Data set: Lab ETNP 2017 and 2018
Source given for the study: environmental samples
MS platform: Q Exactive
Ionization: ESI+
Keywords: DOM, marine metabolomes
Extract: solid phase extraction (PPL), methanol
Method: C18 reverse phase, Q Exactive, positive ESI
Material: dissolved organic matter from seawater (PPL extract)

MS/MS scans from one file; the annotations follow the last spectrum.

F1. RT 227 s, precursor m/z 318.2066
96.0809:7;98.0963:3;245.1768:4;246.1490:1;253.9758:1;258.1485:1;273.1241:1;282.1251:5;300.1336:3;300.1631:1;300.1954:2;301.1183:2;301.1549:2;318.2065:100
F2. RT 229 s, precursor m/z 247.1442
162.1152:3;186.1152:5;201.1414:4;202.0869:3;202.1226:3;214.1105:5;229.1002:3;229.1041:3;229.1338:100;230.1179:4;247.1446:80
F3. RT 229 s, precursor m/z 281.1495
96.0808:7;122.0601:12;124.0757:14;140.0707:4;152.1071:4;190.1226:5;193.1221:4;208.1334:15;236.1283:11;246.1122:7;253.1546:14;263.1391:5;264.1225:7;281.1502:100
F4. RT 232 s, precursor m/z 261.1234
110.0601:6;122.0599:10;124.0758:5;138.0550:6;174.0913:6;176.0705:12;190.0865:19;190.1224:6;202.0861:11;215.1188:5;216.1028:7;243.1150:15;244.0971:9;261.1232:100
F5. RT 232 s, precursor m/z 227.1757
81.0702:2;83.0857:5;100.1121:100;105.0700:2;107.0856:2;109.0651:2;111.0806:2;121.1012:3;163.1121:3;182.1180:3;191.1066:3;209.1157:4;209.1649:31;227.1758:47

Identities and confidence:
F1 (318.2066): The ion is C19H28NO3+.
Peak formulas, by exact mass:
- 318.2065 = precursor
- 300.1954 = C19H26NO2+ (H2O lost)
- 258.1485 = C16H20NO2+ (C3H8O lost)
- 246.1490 = C15H20NO2+ (C4H8O lost)
- 245.1768 = C16H23NO+•
- 98.0963 = C6H12N+
- 96.0809 = C6H10N+
F2 (247.1442): The ion is C14H19N2O2+.
Peak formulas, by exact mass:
- 247.1446 = precursor
- 230.1179 = C14H16NO2+ (NH3 lost)
- 229.1338 = C14H17N2O+ (H2O lost)
F3 (281.1495): The ion is C14H21N2O4+.
Peak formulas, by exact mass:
- 281.1502 = precursor
- 264.1225 = C14H18NO4+ (NH3 lost)
- 263.1391 = C14H19N2O3+ (H2O lost)
- 253.1546 = C13H21N2O3+ (CO lost)
- 246.1122 = C14H16NO3+ (H2O + NH3 lost)
- 236.1283 = C13H18NO3+ (CH3NO lost)
- 208.1334 = C12H18NO2+ (C2H3NO2 lost)
- 193.1221 = C12H17O2+ (C2H4N2O2 lost)
- 190.1226 = C12H16NO+ (C2H5NO3 lost)
- 152.1071 = C9H14NO+
- 140.0707 = C7H10NO2+
- 124.0757 = C7H10NO+
- 122.0601 = C7H8NO+
- 96.0808 = C6H10N+
F4 (261.1234): The ion is C14H17N2O3+.
Peak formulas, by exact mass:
- 261.1232 = precursor
- 244.0971 = C14H14NO3+ (NH3 lost)
- 216.1028 = C13H14NO2+ (CH3NO lost)
- 215.1188 = C13H15N2O+ (CH2O2 lost)
- 202.0861 = C12H12NO2+ (C2H5NO lost)
- 190.1224 = C12H16NO+ (C2HNO2 lost)
- 190.0865 = C11H12NO2+ (C3H5NO lost)
- 176.0705 = C10H10NO2+ (C4H7NO lost)
- 174.0913 = C11H12NO+ (C3H5NO2 lost)
- 138.0550 = C7H8NO2+
- 124.0758 = C7H10NO+
- 122.0599 = C7H8NO+
- 110.0601 = C6H8NO+
F5 (227.1757): The ion is C12H23N2O2+.
Peak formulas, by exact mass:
- 227.1758 = precursor
- 209.1649 = C12H21N2O+ (H2O lost)
- 100.1121 = C6H14N+
- 83.0857 = C6H11+
